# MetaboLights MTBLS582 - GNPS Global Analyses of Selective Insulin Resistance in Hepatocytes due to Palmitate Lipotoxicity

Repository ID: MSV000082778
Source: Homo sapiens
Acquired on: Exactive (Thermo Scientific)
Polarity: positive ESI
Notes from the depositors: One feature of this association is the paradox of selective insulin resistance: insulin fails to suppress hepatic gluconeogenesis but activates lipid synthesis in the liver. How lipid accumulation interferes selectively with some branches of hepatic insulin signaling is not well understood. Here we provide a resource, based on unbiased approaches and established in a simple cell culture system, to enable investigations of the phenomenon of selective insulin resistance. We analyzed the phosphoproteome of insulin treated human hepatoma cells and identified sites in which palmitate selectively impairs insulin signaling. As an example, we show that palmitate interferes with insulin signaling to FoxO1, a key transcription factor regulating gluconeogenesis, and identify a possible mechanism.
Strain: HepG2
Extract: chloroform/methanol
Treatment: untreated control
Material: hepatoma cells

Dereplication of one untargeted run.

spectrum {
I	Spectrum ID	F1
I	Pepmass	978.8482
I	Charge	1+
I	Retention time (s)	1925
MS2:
95.0860 = 100.0% [C7H11+]
81.0705 = 83.2% [C6H9+]
679.5653 = 66.7%
603.5350 = 65.8% [C39H71O4+]
109.1015 = 50.5% [C8H13+]
121.1012 = 48.4% [C9H13+]
83.0862 = 45.7% [C6H11+]
93.0703 = 35.2% [C7H9+]
131.0858 = 33.4% [C10H11+]
79.0550 = 33.2% [C6H7+]
97.1015 = 32.5% [C7H13+]
135.1167 = 30.2% [C10H15+]
91.0546 = 29.7% [C7H7+]
119.0855 = 28.6% [C9H11+]
339.2889 = 27.0%
107.0860 = 25.5% [C8H11+]
123.1171 = 22.4% [C9H15+]
133.1012 = 21.7% [C10H13+]
105.0703 = 21.3% [C8H9+]
149.1327 = 19.5% [C11H17+]
145.1015 = 18.6% [C11H13+]
117.0700 = 18.4% [C9H9+]
265.2527 = 17.5% [C18H33O+]
173.1325 = 16.4% [C13H17+]
577.5165 = 14.9%
185.1325 = 9.6% [C14H17+]
111.1171 = 8.7% [C8H15+]
705.5836 = 8.2% [C47H77O4+]
159.1172 = 8.1% [C12H15+]
129.0701 = 7.5% [C10H9+]
323.2748 = 7.3% [C24H35+]
151.1483 = 7.3% [C11H19+]
171.1173 = 7.0% [C13H15+]
341.2840 = 7.0% [C24H37O+]
137.1318 = 6.9%
143.0858 = 6.4% [C11H11+]
}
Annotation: Level 3: TG 60:7 | C63H108O6 | [M+NH4]+.

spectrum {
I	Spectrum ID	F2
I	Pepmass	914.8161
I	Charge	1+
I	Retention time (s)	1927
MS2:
615.5343 = 100.0%
95.0860 = 90.4% [C7H11+]
81.0706 = 61.1% [C6H9+]
603.5344 = 59.9%
109.1015 = 48.3% [C8H13+]
630.5586 = 47.0% [C41H74O4+•]
629.5516 = 39.5% [C41H73O4+]
121.1016 = 37.6% [C9H13+]
617.5481 = 34.8%
83.0862 = 33.5% [C6H11+]
614.5653 = 29.6% [C41H74O3+•]
97.1017 = 28.2% [C7H13+]
135.1166 = 24.8% [C10H15+]
123.1167 = 22.1% [C9H15+]
107.0860 = 21.6% [C8H11+]
339.2888 = 21.0%
601.5197 = 19.1% [C39H69O4+]
93.0703 = 18.2% [C7H9+]
589.5186 = 18.1%
79.0548 = 15.8% [C6H7+]
265.2528 = 9.8% [C18H33O+]
111.1171 = 9.4% [C8H15+]
149.1326 = 8.3% [C11H17+]
247.2412 = 7.8%
613.5693 = 7.8%
137.1327 = 7.7% [C10H17+]
226.9520 = 7.3%
105.0701 = 6.6% [C8H9+]
161.1328 = 6.1% [C12H17+]
119.0852 = 6.0% [C9H11+]
643.5703 = 5.8% [C42H75O4+]
406.4939 = 5.5%
85.1019 = 5.4% [C6H13+]
163.1470 = 5.0%
497.5255 = 4.6%
476.1483 = 4.4%
}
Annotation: Level 3: TG 55:4 | C58H104O6 | [M+NH4]+. Only the total of carbons and double bonds is known.

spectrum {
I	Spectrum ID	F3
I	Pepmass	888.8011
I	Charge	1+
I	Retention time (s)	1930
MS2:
589.5188 = 100.0%
95.0861 = 76.3% [C7H11+]
81.0705 = 66.6% [C6H9+]
577.5189 = 55.0%
109.1015 = 43.8% [C8H13+]
83.0862 = 42.1% [C6H11+]
615.5338 = 41.8%
603.5335 = 31.9%
121.1015 = 31.9% [C9H13+]
97.1018 = 30.1% [C7H13+]
135.1168 = 24.1% [C10H15+]
123.1169 = 21.9% [C9H15+]
575.4995 = 21.7%
85.1018 = 20.2% [C6H13+]
591.5312 = 18.5%
563.5001 = 16.3%
265.2519 = 16.3%
107.0858 = 12.8% [C8H11+]
93.0704 = 11.9% [C7H9+]
339.2889 = 11.3%
111.1169 = 10.5% [C8H15+]
239.2365 = 9.7%
137.1329 = 9.3% [C10H17+]
313.2739 = 9.2% [C19H37O3+]
149.1326 = 9.1% [C11H17+]
79.0549 = 8.2% [C6H7+]
163.1480 = 5.4% [C12H19+]
617.5516 = 5.1% [C40H73O4+]
251.2376 = 4.5% [C17H31O+]
151.1484 = 4.3% [C11H19+]
111.0807 = 4.2% [C7H11O+]
165.1633 = 3.6%
97.0656 = 3.6%
259.2439 = 3.5%
133.1015 = 3.4%
247.2421 = 3.3%
}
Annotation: [M+NH4]+ of TG 53:3, C56H102O6 (rule-based lipid annotation).

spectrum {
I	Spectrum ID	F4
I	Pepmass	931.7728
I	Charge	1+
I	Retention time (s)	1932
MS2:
931.7757 = 100.0% [precursor]
631.5645 = 16.7% [C39H76NaO4+]
630.5630 = 13.6%
675.5303 = 10.6%
649.5165 = 7.8%
95.0861 = 6.6% [C7H11+]
653.5466 = 5.2%
81.0704 = 5.0% [C6H9+]
627.5347 = 4.3% [C39H72NaO4+]
625.5127 = 4.0%
629.5515 = 3.5%
577.5209 = 2.0% [C37H69O4+]
83.0861 = 2.0% [C6H11+]
109.1013 = 2.0% [C8H13+]
603.5330 = 1.6% [C37H72NaO4+]
573.4847 = 1.5%
605.5460 = 1.5%
97.1015 = 1.5% [C7H13+]
135.1162 = 1.4%
121.1013 = 1.3% [C9H13+]
621.4867 = 1.3% [C39H66NaO4+]
551.5009 = 1.3%
100.1123 = 1.3%
623.4968 = 1.1%
383.3970 = 1.1%
79.0545 = 1.0% [C6H7+]
123.1169 = 1.0% [C9H15+]
85.1015 = 1.0% [C6H13+]
242.7711 = 0.9%
114.9559 = 0.8%
93.0700 = 0.8% [C7H9+]
262.1586 = 0.8%
102.9831 = 0.8%
}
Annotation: Best ion formula, uncertain: C59H104NaO6+.

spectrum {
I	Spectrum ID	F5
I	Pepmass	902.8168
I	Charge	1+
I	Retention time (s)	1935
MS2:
603.5342 = 100.0%
95.0861 = 22.5% [C7H11+]
81.0705 = 17.8% [C6H9+]
265.2523 = 16.0%
83.0862 = 15.6% [C6H11+]
135.1169 = 13.6% [C10H15+]
109.1015 = 11.6% [C8H13+]
97.1016 = 11.2% [C7H13+]
121.1015 = 10.8% [C9H13+]
902.8166 = 7.4% [precursor]
93.0705 = 6.2% [C7H9+]
111.1171 = 6.1% [C8H15+]
247.2418 = 6.1%
149.1324 = 5.8% [C11H17+]
107.0858 = 5.6% [C8H11+]
123.1168 = 4.3% [C9H15+]
339.2892 = 3.9%
631.5639 = 3.8%
575.5003 = 3.1%
79.0551 = 3.1%
163.1474 = 1.4%
151.1481 = 1.3%
876.7917 = 1.3%
877.7878 = 1.2%
85.1016 = 1.1%
137.1324 = 1.1%
113.0963 = 1.1%
}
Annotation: Lipid: TG 54:3 (C57H104O6, [M+NH4]+).

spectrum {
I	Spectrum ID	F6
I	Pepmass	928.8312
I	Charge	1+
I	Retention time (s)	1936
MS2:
629.5503 = 100.0%
95.0860 = 53.8% [C7H11+]
603.5340 = 51.7%
81.0705 = 45.8% [C6H9+]
109.1014 = 29.8% [C8H13+]
83.0862 = 26.7% [C6H11+]
97.1017 = 23.7% [C7H13+]
123.1171 = 19.8% [C9H15+]
121.1014 = 18.9% [C9H13+]
135.1167 = 18.6% [C10H15+]
265.2519 = 18.0%
93.0704 = 13.4% [C7H9+]
111.1171 = 10.9% [C8H15+]
107.0859 = 10.8% [C8H11+]
631.5647 = 10.4%
149.1321 = 9.9% [C11H17+]
575.5028 = 9.3%
601.5172 = 8.4%
657.5817 = 8.4%
291.2672 = 8.4%
137.1323 = 7.8% [C10H17+]
247.2417 = 6.9%
339.2890 = 6.7%
79.0550 = 6.4% [C6H7+]
928.8298 = 6.2% [precursor]
91.0548 = 5.2% [C7H7+]
85.1016 = 3.1%
161.1322 = 3.0%
133.1010 = 2.9%
203.1796 = 2.8%
165.1635 = 2.7%
99.0807 = 2.5%
151.1479 = 2.5%
105.0699 = 2.0%
139.1105 = 2.0%
147.1166 = 2.0%
}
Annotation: Level 3: TG 56:4 | C59H106O6 | [M+NH4]+.

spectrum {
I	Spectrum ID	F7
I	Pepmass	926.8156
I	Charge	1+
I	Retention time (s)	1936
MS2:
95.0861 = 100.0% [C7H11+]
81.0706 = 72.3% [C6H9+]
605.5515 = 67.8% [C39H73O4+]
109.1015 = 58.8% [C8H13+]
91.0549 = 55.0% [C7H7+]
653.5519 = 55.0% [C43H73O4+]
551.5030 = 44.7%
83.0862 = 41.3% [C6H11+]
119.0858 = 41.0% [C9H11+]
85.1018 = 40.0% [C6H13+]
121.1017 = 37.1% [C9H13+]
93.0704 = 37.0% [C7H9+]
135.1169 = 35.5% [C10H15+]
131.0858 = 34.7% [C10H11+]
203.1788 = 33.7%
339.2888 = 31.2%
133.1009 = 30.7% [C10H13+]
105.0701 = 30.1% [C8H9+]
603.5355 = 27.2% [C39H71O4+]
79.0550 = 26.9% [C6H7+]
107.0859 = 26.7% [C8H11+]
97.1018 = 25.8% [C7H13+]
123.1175 = 25.2% [C9H15+]
627.5340 = 24.0%
313.2737 = 22.0%
145.1010 = 21.0% [C11H13+]
577.5173 = 19.7%
161.1324 = 17.9% [C12H17+]
147.1171 = 17.6% [C11H15+]
239.2365 = 17.0%
269.2260 = 16.8%
625.5170 = 16.0%
265.2517 = 15.4%
111.1172 = 14.8% [C8H15+]
117.0702 = 14.8% [C9H9+]
201.1636 = 14.5% [C15H21+]
}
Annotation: Level 3: TG 56:5 | C59H104O6 | [M+NH4]+.

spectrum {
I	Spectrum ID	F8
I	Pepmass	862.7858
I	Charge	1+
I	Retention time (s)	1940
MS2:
563.5031 = 100.0%
589.5198 = 97.8% [C38H69O4+]
95.0861 = 90.1% [C7H11+]
577.5180 = 83.6%
81.0705 = 72.9% [C6H9+]
109.1016 = 55.1% [C8H13+]
83.0863 = 44.7% [C6H11+]
97.1016 = 41.6% [C7H13+]
551.5034 = 39.3%
121.1014 = 34.4% [C9H13+]
85.1019 = 31.8% [C6H13+]
135.1170 = 27.6% [C10H15+]
313.2731 = 26.4%
591.5339 = 22.5%
123.1172 = 22.4% [C9H15+]
575.5024 = 21.8%
239.2366 = 18.1%
111.1173 = 17.8% [C8H15+]
565.5203 = 15.9% [C36H69O4+]
93.0703 = 14.8% [C7H9+]
549.4870 = 13.6%
137.1325 = 13.4% [C10H17+]
149.1327 = 11.7% [C11H17+]
107.0860 = 11.1% [C8H11+]
265.2522 = 7.2%
603.5337 = 6.3%
561.4868 = 6.0%
111.0809 = 5.9% [C7H11O+]
251.2369 = 5.7% [C17H31O+]
151.1485 = 5.6% [C11H19+]
79.0547 = 5.0% [C6H7+]
119.0854 = 4.4% [C9H11+]
163.1479 = 4.3% [C12H19+]
537.4872 = 4.2%
233.2258 = 4.2%
325.2711 = 4.0%
}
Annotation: Lipid: TG 51:2 (C54H100O6, [M+NH4]+).

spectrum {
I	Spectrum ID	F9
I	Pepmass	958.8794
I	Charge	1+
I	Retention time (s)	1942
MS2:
100.1126 = 100.0%
83.0863 = 18.3% [C6H11+]
676.5285 = 1.6%
}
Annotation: The ion is C61H116NO6+. Likely class: Glycerolipids. Estimated probability 0.94.

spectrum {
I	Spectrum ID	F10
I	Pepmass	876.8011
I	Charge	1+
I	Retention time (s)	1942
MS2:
577.5187 = 100.0%
603.5343 = 39.5%
95.0861 = 22.3% [C7H11+]
81.0705 = 17.2% [C6H9+]
109.1015 = 16.8% [C8H13+]
83.0862 = 13.0% [C6H11+]
97.1017 = 11.7% [C7H13+]
265.2522 = 11.4%
135.1169 = 8.0% [C10H15+]
85.1018 = 7.5% [C6H13+]
121.1014 = 6.8% [C9H13+]
239.2366 = 5.8%
123.1170 = 5.6% [C9H15+]
111.1170 = 4.9% [C8H15+]
149.1326 = 3.9%
93.0703 = 3.9%
137.1323 = 3.2%
247.2422 = 3.2%
151.1480 = 3.1%
549.4886 = 3.0%
107.0859 = 2.5%
79.0548 = 2.3%
163.1480 = 2.3%
339.2892 = 1.2%
165.1637 = 1.2%
92.1054 = 1.1%
}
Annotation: [M+NH4]+ of TG 52:2, C55H102O6 (rule-based lipid annotation).

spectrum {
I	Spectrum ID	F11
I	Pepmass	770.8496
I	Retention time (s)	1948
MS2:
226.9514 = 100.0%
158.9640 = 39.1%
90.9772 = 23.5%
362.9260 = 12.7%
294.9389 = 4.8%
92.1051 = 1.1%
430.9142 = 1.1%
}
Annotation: Not annotated.

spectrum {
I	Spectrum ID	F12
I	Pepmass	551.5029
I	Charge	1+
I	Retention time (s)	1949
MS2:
95.0860 = 100.0% [C7H11+]
551.5026 = 96.6% [precursor]
81.0706 = 60.9% [C6H9+]
109.1015 = 57.3% [C8H13+]
85.1018 = 55.2% [C6H13+]
83.0862 = 43.7% [C6H11+]
97.1016 = 37.4% [C7H13+]
123.1168 = 30.0% [C9H15+]
239.2360 = 27.6%
137.1325 = 12.3% [C10H17+]
111.1171 = 6.4% [C8H15+]
99.1174 = 3.7%
151.1475 = 3.5%
125.1325 = 3.1%
473.1578 = 2.9%
118.1166 = 2.5%
}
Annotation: The ion is C35H67O4+. Likely class: Glycerolipids. Estimated probability 1.00.
